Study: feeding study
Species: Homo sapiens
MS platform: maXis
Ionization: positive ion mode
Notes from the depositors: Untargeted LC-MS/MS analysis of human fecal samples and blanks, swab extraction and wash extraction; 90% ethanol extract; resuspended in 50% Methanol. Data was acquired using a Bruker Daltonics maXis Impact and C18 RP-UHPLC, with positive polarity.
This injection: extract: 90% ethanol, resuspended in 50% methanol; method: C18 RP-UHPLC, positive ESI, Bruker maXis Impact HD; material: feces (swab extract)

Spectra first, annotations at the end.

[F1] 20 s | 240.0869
83.0493(5) C5H7O+
94.0291(48) C5H4NO+
101.0600(9) C5H9O2+
112.0396(100) C5H6NO2+
113.0429(5)
122.0241(75) C6H4NO2+
140.0345(95) C6H6NO3+
141.0368(4)
150.0560(7) C8H8NO2+ (C3H6O3 lost)
166.0968(9)
212.1028(5)
[F2] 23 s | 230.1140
70.0660(41) C4H8N+
71.0501(5) C4H7O+
71.0685(8)
84.0449(10) C4H6NO+
84.0815(5) C5H10N+
86.0973(8) C5H12N+
90.0539(7) C3H8NO2+
95.0592(7) C5H7N2+
97.0752(8) C5H9N2+
113.0713(22) C5H9N2O+
114.0546(6) C5H8NO2+
115.0775(8)
116.0695(5) C5H10NO2+
121.0752(7) C7H9N2+
124.0748(7) C7H10NO+
136.9323(6)
138.0571(6)
138.1031(12) C7H12N3+ (C2H4O4 lost)
139.0861(31) C7H11N2O+ (C2H5NO3 lost)
141.0671(27) C6H9N2O2+ (C3H7NO2 lost)
142.0857(5) C7H12NO2+ (C2H4N2O2 lost)
159.0760(20) C6H11N2O3+ (C3H5NO lost)
166.0973(14) C8H12N3O+ (CH2O2 + H2O lost)
184.0595(6) C8H10NO4+ (CH6N2 lost)
184.1085(100) C8H14N3O2+ (CH2O2 lost)
185.1095(8)
212.1073(5)
230.1129(74) C9H16N3O4+ (precursor)
[F3] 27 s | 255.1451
70.0660(20) C4H8N+
98.0602(18) C5H8NO+
109.1012(6) C8H13+
110.0663(7)
112.0866(27) C5H10N3+
113.0703(16) C5H9N2O+
121.0703(7)
122.0983(6) C8H12N+
123.0791(15)
125.0705(40) C6H9N2O+
134.0654(8)
137.0961(9) C9H13O+
144.0916(9)
145.0663(7)
149.0989(6)
151.0503(13) C7H7N2O2+
158.0915(10) C6H12N3O2+ (C5H7NO lost)
167.1183(87) C9H15N2O+ (C2H4N2O2 lost)
192.1130(7) C10H14N3O+ (CH5NO2 lost)
193.0627(9)
193.0960(17) C10H13N2O2+ (CH6N2O lost)
195.1137(100) C10H15N2O2+ (CH4N2O lost)
196.1175(18)
238.0343(11)
238.1193(68) C11H16N3O3+ (NH3 lost)
239.1217(7)
253.1294(8)
255.1457(17) C11H19N4O3+ (precursor)
[F4] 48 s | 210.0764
103.0546(100) C8H7+
104.0581(5)
121.0643(4) C8H9O+ (C2H3NO3 lost)
123.0445(30) C7H7O2+ (C3H5NO2 lost)
131.0496(42) C9H7O+ (CH5NO3 lost)
132.0526(6)
149.0611(6) C9H9O2+ (CH3NO2 lost)
[F5] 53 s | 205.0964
91.0548(12) C7H7+
103.0550(9)
109.0655(7)
115.0546(28) C9H7+ (C2H6N2O2 lost)
117.0577(9)
117.0694(11) C9H9+ (C2H4N2O2 lost)
118.0653(100) C8H8N+ (piece *c1c[nH]c2ccccc12)
119.0670(12)
130.0663(26) C9H8N+ indolylmethyl (quinolinium)
131.0481(8)
132.0811(36) C9H10N+ (piece *Cc1c[nH]c2ccccc12)
142.0664(28) C10H8N+ (CH5NO2 lost)
143.0722(43)
144.0808(37) C10H10N+ (CH3NO2 lost)
145.0846(5)
146.0600(72) C9H8NO+ (C2H5NO lost)
147.0620(9)
155.0596(5)
159.0907(13) C10H11N2+ tryptophan immonium
170.0626(11)
188.0694(11) C11H10NO2+ (NH3 lost)
[F6] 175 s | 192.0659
107.0493(11)
118.0653(9) C8H8N+ (C2H2O3 lost)
128.0497(81) C9H6N+ (CH2O2 + H2O lost)
129.0517(8)
132.0446(21) C8H6NO+ (piece *C1C(O)=Nc2ccccc21)
135.0448(8)
146.0603(100) C9H8NO+ (CH2O2 lost)
147.0637(8)
[F7] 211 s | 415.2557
89.0606(100) C4H9O2+ (piece *CCOCCO)
133.0863(79) C6H13O3+ (piece *CCOCCOCCO)
134.0904(7)
177.1130(11) C8H17O4+ (piece *CCOCCOCCOCCO)
[F8] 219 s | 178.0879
91.0555(61) C7H7+ (C3H5NO2 lost)
115.0554(100) C9H7+ (CH5NO2 lost)
116.0598(9)
117.0711(80) C9H9+ (CH3NO2 lost)
118.0744(6)
[F9] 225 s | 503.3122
87.0451(9) C4H7O2+
89.0609(100) C4H9O2+ (piece *CCOCCO)
90.0647(7)
131.0722(4) C6H11O3+
133.0878(97) C6H13O3+ (piece *CCOCCOCCO)
177.1144(21)
261.0881(7)
267.1227(6) C14H19O5+
[F10] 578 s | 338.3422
69.0707(25) C5H9+
81.0699(35) C6H9+
83.0863(68) C6H11+
86.0602(20) C4H8NO+
93.0706(38) C7H9+
95.0856(56) C7H11+
97.0645(39) C6H9O+
97.1014(100) C7H13+
100.0762(47) C5H10NO+
107.0854(53) C8H11+
109.1011(30) C8H13+
111.0807(34) C7H11O+
111.1172(33) C8H15+
114.0907(37) C6H12NO+
121.1020(61) C9H13+
123.1161(18) C9H15+
125.0959(43) C8H13O+
128.1061(22) C7H14NO+
135.1169(80) C10H15+
139.1120(37) C9H15O+
149.1335(50) C11H17+
163.1483(37) C12H19+
177.1639(22) C13H21+
209.0794(18)
296.3346(24)
303.3048(21) C22H39+ (H2O + NH3 lost)
321.3158(34) C22H41O+ (NH3 lost)
338.3408(57) C22H44NO+ (precursor)
[F11] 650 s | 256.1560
91.0545(4) C7H7+
93.0709(4) C7H9+
95.0859(16) C7H11+
97.0649(16) C6H9O+
98.0608(9) C5H8NO+
99.0454(5) C5H7O2+
105.0706(8) C8H9+
107.0864(5) C8H11+
109.0654(4) C7H9O+
109.1021(20) C8H13+
111.0821(6) C7H11O+
119.0863(5) C9H11+
122.0735(9)
122.0956(5) C8H12N+
123.0814(18) C8H11O+
137.0968(100) C9H13O+
138.0983(10)
139.0762(29) C8H11O2+
139.1127(5) C9H15O+
149.0976(4) C10H13O+
179.1084(18) C11H15O2+ (C2H7NO2 lost)
238.1464(4) C13H20NO3+ (H2O lost)
[F12] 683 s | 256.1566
85.0302(4) C4H5O2+
93.0713(7) C7H9+
95.0513(5)
95.0870(17) C7H11+
97.0653(6) C6H9O+
98.0604(9) C5H8NO+
99.0444(13) C5H7O2+
105.0720(4)
107.0870(6) C8H11+
109.0663(8) C7H9O+
109.1024(16) C8H13+
111.0454(5) C6H7O2+
111.0818(7) C7H11O+
119.0873(8) C9H11+
121.0659(5) C8H9O+
121.1003(7) C9H13+
122.0736(6)
123.0817(27) C8H11O+
131.0862(5) C10H11+
137.0975(100) C9H13O+
138.1004(16)
139.0768(23) C8H11O2+
161.0981(5) C11H13O+ (C2H9NO3 lost)
164.1123(4)
179.1080(19) C11H15O2+ (C2H7NO2 lost)
214.1487(4)
[F13] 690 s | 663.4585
329.1595(5)
383.1451(9) C22H24O4P+
439.2073(32) C26H32O4P+
440.2106(11)
495.2714(100) C30H40O4P+
496.2737(35)
497.2776(6)
551.3331(71) C34H48O4P+
552.3371(27)
553.3386(4)
607.3962(35) C38H56O4P+ (C4H8 lost)
608.3978(15)
663.4559(12) C42H64O4P+ (precursor)

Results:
F1 (240.0869): Likely formula C11H13NO5 ([M+H]+, ion C11H14NO5+).
F2 (230.1140): Likely formula C9H15N3O4 ([M+H]+, ion C9H16N3O4+).
F3 (255.1451): Tentative composition C11H19N4O3+.
F4 (210.0764): Tentative composition C10H12NO4+.
F5 (205.0964): [M+H]+ of Tryptophan (C11H12N2O2); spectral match. NC(Cc1c[nH]c2ccccc12)C(=O)O Regioisomers cannot be ruled out by MS2.
F6 (192.0659): Neutral formula C10H9NO3 ([M+H]+); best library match (2-oxo-2,3-dihydro-1H-indol-3-yl)acetic acid, SMILES c1ccc2c(c1)C(CC(=O)O)C(O)=N2.
F7 (415.2557): Best structure, with high confidence: Nonaethylene glycol, OCCOCCOCCOCCOCCOCCOCCOCCOCCO (C18H38O10, [M+H]+).
Candidates for C18H38O10 [M+H]+, with the chance of each: Nonaethylene glycol, OCCOCCOCCOCCOCCOCCOCCOCCOCCO 95% | other 5%
F8 (178.0879): Ion formula C10H12NO2+; adduct and structure open.
F9 (503.3122): Best structure, with high confidence: undecaethylene glycol, OCCOCCOCCOCCOCCOCCOCCOCCOCCOCCOCCO (C22H46O12, [M+H]+).
Candidates for C22H46O12 [M+H]+, with the chance of each: undecaethylene glycol, OCCOCCOCCOCCOCCOCCOCCOCCOCCOCCOCCO 95% | other 5%
F10 (338.3422): Lipid FA 22:1 amide (C22H43NO, [M+H]+), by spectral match.
F11 (256.1560): Ion formula C13H22NO4+; adduct and structure open.
F12 (256.1566): Ion formula C13H22NO4+; adduct and structure open.
F13 (663.4585): Tris(2,4-di-tert-butylphenyl)phosphate, C42H63O4P, [M+H]+, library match (level 2). SMILES CC(C)(C)c1ccc(OP(=O)(Oc2ccc(C(C)(C)C)cc2C(C)(C)C)Oc2ccc(C(C)(C)C)cc2C(C)(C)C)c(C(C)(C)C)c1
